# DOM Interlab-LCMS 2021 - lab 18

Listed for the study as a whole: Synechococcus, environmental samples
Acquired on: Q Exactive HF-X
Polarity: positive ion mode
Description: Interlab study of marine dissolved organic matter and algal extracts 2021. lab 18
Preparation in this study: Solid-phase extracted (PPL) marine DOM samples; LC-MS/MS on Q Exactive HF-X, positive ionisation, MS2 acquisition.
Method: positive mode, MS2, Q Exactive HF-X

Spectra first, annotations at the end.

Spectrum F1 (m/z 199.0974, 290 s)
moz 139.0754 | h 100 | ann C8H11O2+ loss of C2H4O2 / moz 95.0860 | h 68 | ann C7H11+ loss of C3H4O4 / moz 121.0650 | h 65 | ann C8H9O+ loss of C2H6O3 / moz 149.0598 | h 45 | ann C9H9O2+ loss of CH6O2
moz 167.0703 | h 44 | ann C9H11O3+ loss of CH4O / moz 93.0704 | h 42 | ann C7H9+ loss of C3H6O4 / moz 197.1174 | h 28 / moz 197.0963 | h 26
moz 171.0805 | h 26 / moz 179.1068 | h 25 / moz 199.0966 | h 24 | ann C10H15O4+ precursor / moz 91.0548 | h 23 | ann C7H7+ loss of C3H8O4
moz 181.0860 | h 23 | ann C10H13O3+ loss of H2O / moz 155.0857 | h 23 / moz 111.0808 | h 23 | ann C7H11O+ loss of C3H4O3 / moz 143.0856 | h 21
moz 138.0914 | h 21 / moz 197.1328 | h 20
Spectrum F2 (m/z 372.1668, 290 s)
moz 337.1281 | h 100 | ann C17H21O7+ loss of H2O + NH3 / moz 370.2383 | h 88 / moz 309.1336 | h 52 | ann C16H21O6+ loss of CH5NO2 / moz 70.0658 | h 47
moz 355.1392 | h 42 | ann C17H23O8+ loss of NH3 / moz 277.1069 | h 42 | ann C15H17O5+ loss of C2H9NO3 / moz 269.1170 | h 41 / moz 293.1010 | h 40 | ann C15H17O6+ loss of C2H9NO2
moz 169.0859 | h 40 | ann C9H13O3+ / moz 291.1223 | h 39 | ann C16H19O5+ loss of CH7NO3 / moz 253.1225 | h 39 / moz 247.0966 | h 39 | ann C14H15O4+ loss of C3H11NO4
moz 370.2710 | h 39 / moz 327.1225 | h 37 / moz 281.1173 | h 37 / moz 299.1270 | h 37
moz 203.1066 | h 36 | ann C13H15O2+ loss of C4H11NO6 / moz 215.1066 | h 36 | ann C14H15O2+ loss of C3H11NO6
Spectrum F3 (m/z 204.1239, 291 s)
moz 137.0598 | h 100 | ann C8H9O2+ loss of CH9NO2 / moz 187.0965 | h 32 | ann C9H15O4+ loss of NH3 / moz 169.0859 | h 15 | ann C9H13O3+ loss of H2O + NH3 / moz 155.0703 | h 10 | ann C8H11O3+ loss of CH7NO
moz 109.0651 | h 9 | ann C7H9O+ loss of C2H9NO3 / moz 173.0809 | h 9 | ann C8H13O4+ loss of CH5N / moz 138.0631 | h 8 / moz 167.1067 | h 5
moz 188.0997 | h 3 / moz 81.0704 | h 3 / moz 157.1012 | h 2 / moz 111.0443 | h 2
moz 127.0755 | h 2
Spectrum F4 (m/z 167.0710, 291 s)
moz 137.0598 | h 100 | ann C8H9O2+ loss of CH2O / moz 109.0652 | h 80 | ann C7H9O+ loss of C2H2O2 / moz 139.0754 | h 77 | ann C8H11O2+ loss of CO / moz 107.0860 | h 70
moz 167.0704 | h 64 | ann C9H11O3+ precursor / moz 149.0963 | h 62 / moz 111.0808 | h 40 | ann C7H11O+ loss of C2O2 / moz 121.1015 | h 34
moz 93.0704 | h 30 | ann C7H9+ loss of C2H2O3 / moz 137.0962 | h 23 / moz 121.0651 | h 23 | ann C8H9O+ loss of CH2O2 / moz 165.0912 | h 22
moz 81.0705 | h 19 | ann C6H9+ loss of C3H2O3 / moz 84.9603 | h 18 / moz 149.0599 | h 17 | ann C9H9O2+ loss of H2O / moz 55.0186 | h 16 | ann C3H3O+ loss of C6H8O2
moz 165.0700 | h 14 / moz 83.0861 | h 12 | ann C6H11+ loss of C3O3
Spectrum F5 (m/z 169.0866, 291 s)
moz 137.0598 | h 100 | ann C8H9O2+ loss of CH4O / moz 109.0652 | h 60 | ann C7H9O+ loss of C2H4O2 / moz 81.0705 | h 12 | ann C6H9+ loss of C3H4O3 / moz 169.0860 | h 12 | ann C9H13O3+ precursor
moz 138.0631 | h 9 / moz 107.0860 | h 8 | ann C8H11+ loss of CH2O3 / moz 167.1068 | h 7 / moz 149.0962 | h 6
moz 127.0756 | h 6 | ann C7H11O2+ loss of C2H2O / moz 139.0755 | h 5 | ann C8H11O2+ loss of CH2O / moz 110.0685 | h 4 / moz 93.0704 | h 4 | ann C7H9+ loss of C2H4O3
moz 167.0704 | h 4 / moz 111.0444 | h 4 / moz 111.0809 | h 3 / moz 123.0807 | h 3
moz 155.0703 | h 3 / moz 121.1014 | h 3
Spectrum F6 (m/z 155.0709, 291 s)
moz 155.0703 | h 100 | ann C8H11O3+ precursor / moz 111.0444 | h 85 | ann C6H7O2+ loss of C2H4O / moz 81.0705 | h 39 | ann C6H9+ loss of C2H2O3 / moz 109.0651 | h 35 | ann C7H9O+ loss of CH2O2
moz 137.0598 | h 31 | ann C8H9O2+ loss of H2O / moz 113.9639 | h 19 / moz 127.0755 | h 15 | ann C7H11O2+ loss of CO / moz 83.0497 | h 9 | ann C5H7O+ loss of C3H4O2
moz 93.0704 | h 9 | ann C7H9+ loss of CH2O3 / moz 95.0496 | h 8 | ann C6H7O+ loss of C2H4O2 / moz 99.0445 | h 8 | ann C5H7O2+ loss of C3H4O / moz 153.0547 | h 6
moz 72.9378 | h 6 / moz 112.0477 | h 5 / moz 67.0549 | h 5 | ann C5H7+ loss of C3H4O3 / moz 153.0910 | h 5
moz 111.0808 | h 5 | ann C7H11O+ loss of CO2 / moz 91.0547 | h 5 | ann C7H7+ loss of CH2O2 + H2O
Spectrum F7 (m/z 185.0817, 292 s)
moz 137.0598 | h 100 | ann C8H9O2+ loss of CH4O2 / moz 111.0444 | h 37 | ann C6H7O2+ loss of C3H6O2 / moz 109.0652 | h 34 | ann C7H9O+ loss of C2H4O3 / moz 81.0705 | h 11 | ann C6H9+ loss of C3H4O4
moz 171.0653 | h 9 | ann C8H11O4+ loss of CH2 / moz 137.0961 | h 7 / moz 83.0497 | h 6 | ann C5H7O+ loss of C4H6O3 / moz 183.1018 | h 6
moz 153.0547 | h 6 | ann C8H9O3+ loss of CH4O / moz 165.0912 | h 5 / moz 123.0807 | h 5 | ann C8H11O+ loss of CH2O3 / moz 79.0548 | h 5 | ann C6H7+ loss of C3H6O4
moz 67.0549 | h 5 | ann C5H7+ loss of C4H6O4 / moz 155.0703 | h 5 | ann C8H11O3+ loss of CH2O / moz 185.0811 | h 4 | ann C9H13O4+ precursor / moz 167.0704 | h 4 | ann C9H11O3+ loss of H2O
moz 139.0755 | h 4 | ann C8H11O2+ loss of CH2O2 / moz 107.0496 | h 4
Spectrum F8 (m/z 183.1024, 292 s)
moz 183.1017 | h 100 | ann C10H15O3+ precursor / moz 137.0961 | h 97 | ann C9H13O+ loss of CH2O2 / moz 165.0910 | h 79 | ann C10H13O2+ loss of H2O / moz 111.0444 | h 76 | ann C6H7O2+ loss of C4H8O
moz 123.0443 | h 68 | ann C7H7O2+ loss of C3H8O / moz 123.0806 | h 64 | ann C8H11O+ loss of C2H4O2 / moz 151.0754 | h 44 | ann C9H11O2+ loss of CH4O / moz 119.0858 | h 31 | ann C9H11+ loss of CH2O2 + H2O
moz 109.0651 | h 30 | ann C7H9O+ loss of C3H6O2 / moz 113.9640 | h 29 / moz 105.0703 | h 18 | ann C8H9+ loss of C2H6O3 / moz 171.0652 | h 16
moz 147.0805 | h 16 | ann C10H11O+ loss of 2 H2O / moz 95.0860 | h 14 | ann C7H11+ loss of C3H4O3 / moz 153.0546 | h 14 | ann C8H9O3+ loss of C2H6 / moz 83.0497 | h 14 | ann C5H7O+ loss of C5H8O2
moz 93.0704 | h 13 | ann C7H9+ loss of C3H6O3 / moz 141.9587 | h 13
Spectrum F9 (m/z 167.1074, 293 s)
moz 167.1067 | h 100 | ann C10H15O2+ precursor / moz 109.0651 | h 61 | ann C7H9O+ loss of C3H6O / moz 127.0755 | h 58 | ann C7H11O2+ loss of C3H4 / moz 149.0962 | h 28 | ann C10H13O+ loss of H2O
moz 137.0597 | h 21 | ann C8H9O2+ loss of C2H6 / moz 107.0859 | h 20 | ann C8H11+ loss of C2H4O2 / moz 151.0754 | h 20 | ann C9H11O2+ loss of CH4 / moz 141.0910 | h 16 | ann C8H13O2+ loss of C2H2
moz 123.0806 | h 11 | ann C8H11O+ loss of C2H4O / moz 121.1013 | h 9 / moz 137.0961 | h 9 | ann C9H13O+ loss of CH2O / moz 125.0963 | h 8 | ann C8H13O+ loss of C2H2O
moz 81.0705 | h 8 | ann C6H9+ loss of C4H6O2 / moz 139.0753 | h 7 | ann C8H11O2+ loss of C2H4 / moz 165.0910 | h 6 / moz 84.9602 | h 5
moz 99.0445 | h 5 | ann C5H7O2+ loss of C5H8 / moz 165.0701 | h 5
Spectrum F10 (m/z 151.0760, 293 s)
moz 151.0754 | h 100 | ann C9H11O2+ precursor / moz 123.0807 | h 42 | ann C8H11O+ loss of CO / moz 109.0651 | h 28 | ann C7H9O+ loss of C2H2O / moz 95.0496 | h 24 | ann C6H7O+ loss of C3H4O
moz 105.0703 | h 15 | ann C8H9+ loss of CH2O2 / moz 133.0649 | h 12 | ann C9H9O+ loss of H2O / moz 149.0962 | h 10 / moz 95.0860 | h 9 | ann C7H11+ loss of C2O2
moz 81.0705 | h 9 | ann C6H9+ loss of C3H2O2 / moz 79.0548 | h 8 | ann C6H7+ loss of C3H4O2 / moz 93.0704 | h 7 | ann C7H9+ loss of C2H2O2 / moz 149.0235 | h 6
moz 91.0548 | h 4 | ann C7H7+ loss of C2H4O2 / moz 107.0859 | h 4 | ann C8H11+ loss of CO2 / moz 149.0599 | h 4 / moz 124.0839 | h 4
moz 55.0186 | h 3 | ann C3H3O+ loss of C6H8O / moz 67.0549 | h 3 | ann C5H7+ loss of C4H4O2
Spectrum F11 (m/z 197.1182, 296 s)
moz 179.1067 | h 100 | ann C11H15O2+ loss of H2O / moz 197.1172 | h 95 | ann C11H17O3+ precursor / moz 137.0598 | h 52 | ann C8H9O2+ loss of C3H8O / moz 151.1118 | h 43 | ann C10H15O+ loss of CH2O2
moz 136.0757 | h 41 / moz 133.1013 | h 40 | ann C10H13+ loss of CH2O2 + H2O / moz 195.1017 | h 37 / moz 107.0859 | h 36 | ann C8H11+ loss of C3H6O3
moz 166.0863 | h 34 / moz 137.0961 | h 34 | ann C9H13O+ loss of C2H4O2 / moz 99.0445 | h 33 | ann C5H7O2+ loss of C6H10O / moz 169.1013 | h 32
moz 93.0704 | h 31 | ann C7H9+ loss of C4H8O3 / moz 135.0805 | h 30 | ann C9H11O+ loss of C2H6O2 / moz 123.0807 | h 30 | ann C8H11O+ loss of C3H6O2 / moz 109.0651 | h 29 | ann C7H9O+ loss of C4H8O2
moz 195.1168 | h 28 / moz 161.0961 | h 26 | ann C11H13O+ loss of 2 H2O
Spectrum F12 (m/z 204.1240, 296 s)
moz 137.0597 | h 100 | ann C8H9O2+ loss of CH9NO2 / moz 167.1067 | h 45 / moz 187.0965 | h 36 | ann C9H15O4+ loss of NH3 / moz 169.0860 | h 17 | ann C9H13O3+ loss of H2O + NH3
moz 159.1169 | h 14 / moz 155.0703 | h 13 | ann C8H11O3+ loss of CH7NO / moz 131.0856 | h 13 / moz 109.0651 | h 13 | ann C7H9O+ loss of C2H9NO3
moz 159.0806 | h 12 / moz 168.1100 | h 12 / moz 157.1012 | h 11 / moz 185.1172 | h 11
moz 173.0810 | h 10 | ann C8H13O4+ loss of CH5N / moz 177.0912 | h 10 / moz 145.1013 | h 10 / moz 175.0755 | h 9
moz 143.0856 | h 9 / moz 149.0962 | h 9
Spectrum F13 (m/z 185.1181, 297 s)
moz 167.1067 | h 100 | ann C10H15O2+ loss of H2O / moz 149.0962 | h 29 | ann C10H13O+ loss of 2 H2O / moz 107.0859 | h 26 | ann C8H11+ loss of C2H6O3 / moz 109.0651 | h 25 | ann C7H9O+ loss of C3H8O2
moz 121.1014 | h 24 / moz 135.0441 | h 15 / moz 139.1118 | h 13 | ann C9H15O+ loss of CH2O2 / moz 183.1939 | h 13
moz 153.0546 | h 12 / moz 125.0599 | h 11 | ann C7H9O2+ loss of C3H8O / moz 131.0856 | h 10 | ann C10H11+ loss of 3 H2O / moz 168.1100 | h 10
moz 124.0759 | h 10 / moz 137.0598 | h 9 | ann C8H9O2+ loss of C2H8O / moz 125.0963 | h 8 | ann C8H13O+ loss of C2H4O2 / moz 79.0548 | h 8 | ann C6H7+ loss of C4H10O3
moz 183.1169 | h 7 / moz 81.0705 | h 6 | ann C6H9+ loss of C4H8O3
Spectrum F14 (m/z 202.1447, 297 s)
moz 167.1067 | h 100 | ann C10H15O2+ loss of H2O + NH3 / moz 185.1172 | h 32 | ann C10H17O3+ loss of NH3 / moz 149.0961 | h 11 | ann C10H13O+ loss of 2 H2O + NH3 / moz 168.1099 | h 10
moz 137.0598 | h 9 / moz 107.0859 | h 9 | ann C8H11+ loss of C2H9NO3 / moz 121.1014 | h 8 / moz 169.0859 | h 8
moz 157.1012 | h 7 / moz 139.1117 | h 7 | ann C9H15O+ loss of CH5NO2 / moz 173.0961 | h 6 / moz 131.0856 | h 6 | ann C10H11+ loss of H9NO3
moz 109.0651 | h 5 | ann C7H9O+ loss of C3H11NO2 / moz 175.0755 | h 4 / moz 151.0753 | h 4 / moz 145.1011 | h 4
moz 159.0806 | h 4 / moz 143.0858 | h 4
Spectrum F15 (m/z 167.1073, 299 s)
moz 167.1067 | h 100 | ann C10H15O2+ precursor / moz 107.0859 | h 41 | ann C8H11+ loss of C2H4O2 / moz 149.0962 | h 40 | ann C10H13O+ loss of H2O / moz 109.0651 | h 33 | ann C7H9O+ loss of C3H6O
moz 131.0857 | h 15 | ann C10H11+ loss of 2 H2O / moz 121.1014 | h 14 / moz 123.0806 | h 8 | ann C8H11O+ loss of C2H4O / moz 93.0705 | h 7 | ann C7H9+ loss of C3H6O2
moz 84.9603 | h 6 / moz 79.0548 | h 6 | ann C6H7+ loss of C4H8O2 / moz 165.0911 | h 6 / moz 125.0963 | h 5 | ann C8H13O+ loss of C2H2O
moz 121.0652 | h 5 | ann C8H9O+ loss of C2H6O / moz 165.0701 | h 4 / moz 135.0442 | h 4 / moz 81.0704 | h 4 | ann C6H9+ loss of C4H6O2
moz 107.0495 | h 4 | ann C7H7O+ loss of C3H8O / moz 91.0547 | h 4 | ann C7H7+ loss of C3H8O2
Spectrum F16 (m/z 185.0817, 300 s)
moz 111.0443 | h 100 | ann C6H7O2+ loss of C3H6O2 / moz 135.0441 | h 96 | ann C8H7O2+ loss of CH6O2 / moz 167.1067 | h 70 / moz 153.0546 | h 47 | ann C8H9O3+ loss of CH4O
moz 172.0063 | h 33 / moz 107.0859 | h 25 | ann C8H11+ loss of CH2O4 / moz 109.0651 | h 25 | ann C7H9O+ loss of C2H4O3 / moz 125.0599 | h 23 | ann C7H9O2+ loss of C2H4O2
moz 183.1169 | h 21 / moz 167.0704 | h 20 | ann C9H11O3+ loss of H2O / moz 149.0961 | h 20 / moz 79.0548 | h 20 | ann C6H7+ loss of C3H6O4
moz 121.1014 | h 19 / moz 157.1012 | h 19 / moz 107.0495 | h 18 | ann C7H7O+ loss of C2H6O3 / moz 139.0753 | h 18 | ann C8H11O2+ loss of CH2O2
moz 123.0806 | h 17 | ann C8H11O+ loss of CH2O3 / moz 139.1117 | h 14
Spectrum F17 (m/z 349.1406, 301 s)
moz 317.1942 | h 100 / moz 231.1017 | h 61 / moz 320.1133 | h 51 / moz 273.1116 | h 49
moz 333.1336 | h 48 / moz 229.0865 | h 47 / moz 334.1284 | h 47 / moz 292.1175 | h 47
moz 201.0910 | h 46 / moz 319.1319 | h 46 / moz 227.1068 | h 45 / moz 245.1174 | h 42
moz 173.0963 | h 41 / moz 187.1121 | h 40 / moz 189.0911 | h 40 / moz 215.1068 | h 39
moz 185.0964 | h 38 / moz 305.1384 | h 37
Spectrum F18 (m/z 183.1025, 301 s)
moz 165.0911 | h 100 | ann C10H13O2+ loss of H2O / moz 137.0962 | h 91 | ann C9H13O+ loss of CH2O2 / moz 123.0807 | h 80 | ann C8H11O+ loss of C2H4O2 / moz 183.1018 | h 60 | ann C10H15O3+ precursor
moz 113.9640 | h 56 / moz 95.0860 | h 55 | ann C7H11+ loss of C3H4O3 / moz 121.0650 | h 41 | ann C8H9O+ loss of C2H6O2 / moz 111.0444 | h 36 | ann C6H7O2+ loss of C4H8O
moz 125.0599 | h 35 | ann C7H9O2+ loss of C3H6O / moz 121.1014 | h 33 / moz 99.0445 | h 30 | ann C5H7O2+ loss of C5H8O / moz 135.0442 | h 27 | ann C8H7O2+ loss of C2H8O
moz 141.9587 | h 25 / moz 93.0704 | h 24 | ann C7H9+ loss of C3H6O3 / moz 109.0652 | h 24 | ann C7H9O+ loss of C3H6O2 / moz 167.1067 | h 23
moz 119.0858 | h 23 | ann C9H11+ loss of CH2O2 + H2O / moz 155.0855 | h 23
Spectrum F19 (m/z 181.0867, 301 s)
moz 121.0650 | h 100 | ann C8H9O+ loss of C2H4O2 / moz 181.0860 | h 53 | ann C10H13O3+ precursor / moz 137.0961 | h 26 | ann C9H13O+ loss of CO2 / moz 149.0234 | h 24
moz 149.0598 | h 22 | ann C9H9O2+ loss of CH4O / moz 123.0806 | h 22 | ann C8H11O+ loss of C2H2O2 / moz 135.0805 | h 21 | ann C9H11O+ loss of CH2O2 / moz 93.0704 | h 20 | ann C7H9+ loss of C3H4O3
moz 179.1067 | h 19 / moz 163.0390 | h 18 / moz 113.9640 | h 18 / moz 167.0703 | h 16 | ann C9H11O3+ loss of CH2
moz 95.0860 | h 16 | ann C7H11+ loss of C3H2O3 / moz 163.0753 | h 16 | ann C10H11O2+ loss of H2O / moz 165.0911 | h 15 / moz 107.0859 | h 14 | ann C8H11+ loss of C2H2O3
moz 179.0709 | h 14 / moz 119.0858 | h 13 | ann C9H11+ loss of CH2O3
Spectrum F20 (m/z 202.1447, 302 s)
moz 167.1067 | h 100 | ann C10H15O2+ loss of H2O + NH3 / moz 149.0962 | h 62 | ann C10H13O+ loss of 2 H2O + NH3 / moz 137.0961 | h 35 | ann C9H13O+ loss of CH7NO2 / moz 119.0858 | h 29 | ann C9H11+ loss of CH9NO3
moz 185.1173 | h 28 | ann C10H17O3+ loss of NH3 / moz 107.0859 | h 15 | ann C8H11+ loss of C2H9NO3 / moz 168.1100 | h 10 / moz 114.0916 | h 9
moz 121.1014 | h 8 / moz 125.0962 | h 8 | ann C8H13O+ loss of C2H7NO2 / moz 131.0856 | h 8 | ann C10H11+ loss of H9NO3 / moz 95.0860 | h 6 | ann C7H11+ loss of C3H9NO3
moz 165.0911 | h 6 / moz 93.0704 | h 6 | ann C7H9+ loss of C3H11NO3 / moz 150.0994 | h 6 / moz 109.1015 | h 5 | ann C8H13+ loss of C2H7NO3
moz 101.0237 | h 5 | ann C4H5O3+ loss of C6H15N / moz 183.1017 | h 5

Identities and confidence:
F1 (199.0974): Composition C10H15O4+; not identified further.
Structure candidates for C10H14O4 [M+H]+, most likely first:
- C=C1C2OC(OC)C3C1CC(O)C3O2: 13%
- methyl 2-[(4R)-3-ethylidene-2-oxooxan-4-yl]acetate, CC=C1C(=O)OCCC1CC(=O)OC: 10%
- COC(=O)C1C(C)=CC(=O)C(C)C1O: 4%
- other: 73%
F2 (372.1668): Composition C17H26NO8+; not identified further.
F3 (204.1239): Composition C9H18NO4+; not identified further.
F4 (167.0710): Composition C9H11O3+; not identified further.
F5 (169.0866): Composition C9H13O3+; not identified further.
F6 (155.0709): Composition C8H11O3+; not identified further.
F7 (185.0817): Ion C9H13O4+, likely [M+H]+ of C9H12O4; structure open.
F8 (183.1024): Composition C10H15O3+; not identified further.
F9 (167.1074): Composition C10H15O2+; not identified further.
F10 (151.0760): Composition C9H11O2+; not identified further.
F11 (197.1182): Composition C11H17O3+; not identified further.
F12 (204.1240): Ion C9H18NO4+, likely [M+NH4]+ of C9H14O4; structure open.
F13 (185.1181): Composition C10H17O3+; not identified further.
F14 (202.1447): Ion C10H20NO3+, likely [M+NH4]+ of C10H16O3; structure open.
F15 (167.1073): Composition C10H15O2+; not identified further.
F16 (185.0817): Composition C9H13O4+; not identified further.
F17 (349.1406): Unassigned.
F18 (183.1025): Ion C10H15O3+, likely [M+H]+ of C10H14O3; structure open.
F19 (181.0867): Composition C10H13O3+; not identified further.
F20 (202.1447): Ion C10H20NO3+, likely [M+NH4]+ of C10H16O3; structure open.
